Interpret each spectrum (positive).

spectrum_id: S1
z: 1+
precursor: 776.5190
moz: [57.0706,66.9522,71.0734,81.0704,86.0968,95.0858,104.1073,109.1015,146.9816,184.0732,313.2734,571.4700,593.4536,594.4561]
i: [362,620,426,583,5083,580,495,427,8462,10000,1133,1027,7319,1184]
ion: [null,null,null,"C6H9+","C5H12N+","C7H11+","C5H14NO+","C8H13+","C2H5NaO4P+",null,null,"C35H64NaO4+",null,null]
Result: Ion formula C42H76NNaO8P+; adduct and structure open. Likely class: Glycerophospholipids. Confidence 0.99. RT = 59.0 min

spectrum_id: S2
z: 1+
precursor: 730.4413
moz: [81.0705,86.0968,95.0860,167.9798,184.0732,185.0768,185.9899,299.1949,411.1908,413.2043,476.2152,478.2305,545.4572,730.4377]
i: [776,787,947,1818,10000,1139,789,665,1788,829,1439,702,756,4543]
ion: ["C6H9+","C5H12N+","C7H11+",null,"C5H15NO4P+",null,null,null,null,null,null,null,"C35H61O4+ (C6H4NO4P lost)","C41H65NO8P+ precursor"]
Result: The ion is best explained as C41H65NO8P+. RT = 53.5 min

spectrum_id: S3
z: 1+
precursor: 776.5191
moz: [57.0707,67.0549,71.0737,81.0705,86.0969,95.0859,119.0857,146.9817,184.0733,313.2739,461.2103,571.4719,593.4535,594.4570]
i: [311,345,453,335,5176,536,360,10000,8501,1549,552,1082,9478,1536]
ion: [null,null,null,null,"C5H12N+","C7H11+",null,"C2H5NaO4P+",null,"C19H37O3+",null,null,null,null]
Result: Ion C42H76NNaO8P+, likely [M+Na]+ of C42H76NO8P; structure open. Likely class: Glycerophospholipids. Confidence 0.97. RT = 58.4 min

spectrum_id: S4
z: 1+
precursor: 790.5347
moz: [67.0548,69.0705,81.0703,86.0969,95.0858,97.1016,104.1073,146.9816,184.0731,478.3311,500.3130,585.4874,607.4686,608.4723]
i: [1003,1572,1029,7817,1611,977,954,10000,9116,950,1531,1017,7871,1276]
ion: ["C5H7+","C5H9+","C6H9+","C5H12N+","C7H11+","C7H13+","C5H14NO+","C2H5NaO4P+",null,null,"C24H48NNaO6P+",null,null,null]
Result: Ion formula C43H78NNaO8P+; adduct and structure open. Likely class: Glycerophospholipids. Confidence 0.93. RT = 63.5 min

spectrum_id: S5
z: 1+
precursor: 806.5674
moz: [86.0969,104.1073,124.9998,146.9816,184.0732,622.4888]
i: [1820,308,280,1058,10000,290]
ion: ["C5H12N+",null,null,null,"C5H15NO4P+",null]
Result: Lipid PC 38:6 (C46H80NO8P, [M+H]+); chains and positions are not fixed. Confidence 0.95. RT = 64.2 min

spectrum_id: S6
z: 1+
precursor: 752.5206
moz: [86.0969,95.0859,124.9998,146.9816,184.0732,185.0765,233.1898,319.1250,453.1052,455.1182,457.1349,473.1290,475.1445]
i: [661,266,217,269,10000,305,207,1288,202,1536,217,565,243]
ion: ["C5H12N+",null,null,null,"C5H15NO4P+",null,null,null,null,null,null,null,null]
Result: Lipid PC 34:5 (C42H74NO8P, [M+H]+); chains and positions are not fixed. Confidence 0.94. RT = 52.6 min

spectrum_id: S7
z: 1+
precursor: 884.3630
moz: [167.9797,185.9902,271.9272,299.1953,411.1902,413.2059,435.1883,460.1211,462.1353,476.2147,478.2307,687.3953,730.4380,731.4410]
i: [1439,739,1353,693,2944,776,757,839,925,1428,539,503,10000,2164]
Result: Not annotated. RT = 52.4 min

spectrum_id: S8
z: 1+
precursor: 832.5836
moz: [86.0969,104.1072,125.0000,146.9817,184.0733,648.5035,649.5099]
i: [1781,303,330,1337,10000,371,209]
ion: ["C5H12N+",null,null,null,"C5H15NO4P+",null,null]
Result: Ion C48H83NO8P+, likely [M+H]+ of C48H82NO8P; structure open. Likely class: Glycerophospholipids. Confidence 0.97. RT = 65.8 min

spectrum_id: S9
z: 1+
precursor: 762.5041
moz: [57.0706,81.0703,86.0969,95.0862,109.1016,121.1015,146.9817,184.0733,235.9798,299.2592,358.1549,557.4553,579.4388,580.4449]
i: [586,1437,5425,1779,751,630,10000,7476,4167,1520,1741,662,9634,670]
ion: ["C4H9+","C6H9+","C5H12N+","C7H11+","C8H13+","C9H13+","C2H5NaO4P+",null,null,"C18H35O3+","C18H26NNaO3P+","C34H62NaO4+",null,null]
Result: Ion C41H74NNaO8P+, likely [M+Na]+ of C41H74NO8P; structure open. Likely class: Glycerophospholipids. Confidence 0.93. RT = 52.3 min

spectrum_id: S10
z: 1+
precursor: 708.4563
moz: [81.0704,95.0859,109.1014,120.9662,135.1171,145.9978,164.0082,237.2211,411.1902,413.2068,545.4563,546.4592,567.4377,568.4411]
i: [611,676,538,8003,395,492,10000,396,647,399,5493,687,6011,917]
ion: ["C6H9+","C7H11+","C8H13+",null,null,"C2H6NNaO3P+","C2H8NNaO4P+",null,null,null,null,null,null,null]
Result: Ion C37H68NNaO8P+, likely [M+Na]+ of C37H68NO8P; structure open. Likely class: Glycerophospholipids. Confidence 0.95. RT = 52.4 min

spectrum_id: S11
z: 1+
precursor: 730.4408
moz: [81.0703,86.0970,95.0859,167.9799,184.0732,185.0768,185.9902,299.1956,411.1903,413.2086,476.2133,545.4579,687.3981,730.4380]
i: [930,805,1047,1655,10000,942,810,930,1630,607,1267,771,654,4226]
ion: ["C6H9+","C5H12N+","C7H11+",null,"C5H15NO4P+",null,null,null,null,"C21H34O6P+",null,"C35H61O4+ (C6H4NO4P lost)",null,"C41H65NO8P+ precursor"]
Result: Precursor ion composition C41H65NO8P+; no structure assigned. RT = 53.9 min

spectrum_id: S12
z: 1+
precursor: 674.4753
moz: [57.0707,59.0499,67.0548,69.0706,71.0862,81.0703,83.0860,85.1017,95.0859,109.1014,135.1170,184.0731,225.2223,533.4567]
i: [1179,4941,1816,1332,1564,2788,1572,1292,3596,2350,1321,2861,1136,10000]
ion: ["C4H9+","C3H7O+","C5H7+","C5H9+","C5H11+","C6H9+","C6H11+","C6H13+","C7H11+","C8H13+","C10H15+","C5H15NO4P+","C15H29O+","C34H61O4+ (C2H8NO4P lost)"]
Result: Ion formula C36H69NO8P+; adduct and structure open. Likely class: Glycerophospholipids. Confidence 0.99. RT = 58.0 min

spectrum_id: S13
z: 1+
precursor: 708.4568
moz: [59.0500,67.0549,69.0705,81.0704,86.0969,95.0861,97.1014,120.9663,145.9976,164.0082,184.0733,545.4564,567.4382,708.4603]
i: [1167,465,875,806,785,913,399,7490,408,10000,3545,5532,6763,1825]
ion: ["C3H7O+","C5H7+","C5H9+","C6H9+","C5H12N+","C7H11+",null,null,"C2H6NNaO3P+","C2H8NNaO4P+",null,null,"C35H60NaO4+ (C2H8NO4P lost)","C37H68NNaO8P+ precursor"]
Result: Ion formula C37H68NNaO8P+; adduct and structure open. Likely class: Glycerophospholipids. Confidence 0.95. RT = 64.0 min

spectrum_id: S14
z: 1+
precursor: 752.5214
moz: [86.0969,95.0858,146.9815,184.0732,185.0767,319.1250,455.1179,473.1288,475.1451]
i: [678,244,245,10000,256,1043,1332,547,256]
ion: ["C5H12N+",null,null,"C5H15NO4P+",null,null,null,null,null]
Result: Lipid PC 34:5 (C42H74NO8P, [M+H]+); chains and positions are not fixed. Confidence 0.95. RT = 52.1 min

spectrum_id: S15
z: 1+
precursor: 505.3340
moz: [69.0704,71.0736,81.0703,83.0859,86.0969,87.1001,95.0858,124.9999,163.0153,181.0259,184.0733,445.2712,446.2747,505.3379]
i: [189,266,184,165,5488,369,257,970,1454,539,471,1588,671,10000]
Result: No annotation. RT = 65.2 min

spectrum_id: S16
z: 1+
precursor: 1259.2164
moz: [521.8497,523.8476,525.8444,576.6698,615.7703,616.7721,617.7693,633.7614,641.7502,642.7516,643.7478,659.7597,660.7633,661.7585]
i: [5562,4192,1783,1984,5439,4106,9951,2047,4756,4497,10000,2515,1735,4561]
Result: Unknown. RT = 58.2 min

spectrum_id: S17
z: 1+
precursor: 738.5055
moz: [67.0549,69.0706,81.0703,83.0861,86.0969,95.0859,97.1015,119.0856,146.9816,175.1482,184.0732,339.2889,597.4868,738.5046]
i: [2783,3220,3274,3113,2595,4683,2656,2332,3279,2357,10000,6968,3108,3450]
ion: ["C5H7+","C5H9+","C6H9+","C6H11+","C5H12N+","C7H11+","C7H13+","C9H11+",null,"C13H19+","C5H15NO4P+",null,null,"C41H73NO8P+ precursor"]
Result: Ion formula C41H73NO8P+; adduct and structure open. Likely class: Glycerophospholipids. Confidence 0.93. RT = 66.6 min

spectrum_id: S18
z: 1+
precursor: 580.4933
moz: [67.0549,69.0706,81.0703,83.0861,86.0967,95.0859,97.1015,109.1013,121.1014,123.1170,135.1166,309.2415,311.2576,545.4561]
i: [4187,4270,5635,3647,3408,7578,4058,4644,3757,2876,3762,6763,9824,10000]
ion: ["C5H7+","C5H9+","C6H9+","C6H11+",null,"C7H11+","C7H13+","C8H13+","C9H13+","C9H15+","C10H15+",null,null,"C35H61O4+ (H2O + NH3 lost)"]
Result: Ion formula C35H66NO5+; adduct and structure open. Likely class: Glycerolipids. Confidence 1.00. RT = 63.4 min

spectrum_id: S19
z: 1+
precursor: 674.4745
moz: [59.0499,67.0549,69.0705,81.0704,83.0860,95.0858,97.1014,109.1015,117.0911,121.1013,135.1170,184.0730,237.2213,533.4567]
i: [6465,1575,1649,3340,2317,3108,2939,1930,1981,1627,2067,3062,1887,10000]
ion: ["C3H7O+","C5H7+","C5H9+","C6H9+","C6H11+","C7H11+","C7H13+","C8H13+","C6H13O2+","C9H13+","C10H15+","C5H15NO4P+","C16H29O+","C34H61O4+ (C2H8NO4P lost)"]
Result: Ion formula C36H69NO8P+; adduct and structure open. Likely class: Glycerophospholipids. Confidence 0.99. RT = 55.5 min

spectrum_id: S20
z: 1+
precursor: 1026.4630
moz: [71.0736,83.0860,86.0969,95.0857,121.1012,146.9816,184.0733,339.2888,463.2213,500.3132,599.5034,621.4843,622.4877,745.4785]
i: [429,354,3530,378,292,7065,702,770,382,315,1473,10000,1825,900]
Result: No confident match or formula. RT = 65.2 min

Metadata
Source: Bathymodiolus childressi
Instrument: Q Exactive
Preparation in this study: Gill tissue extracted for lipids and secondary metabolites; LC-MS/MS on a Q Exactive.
Material: gill tissue
Dataset: Bathymodiolus comp
Accession: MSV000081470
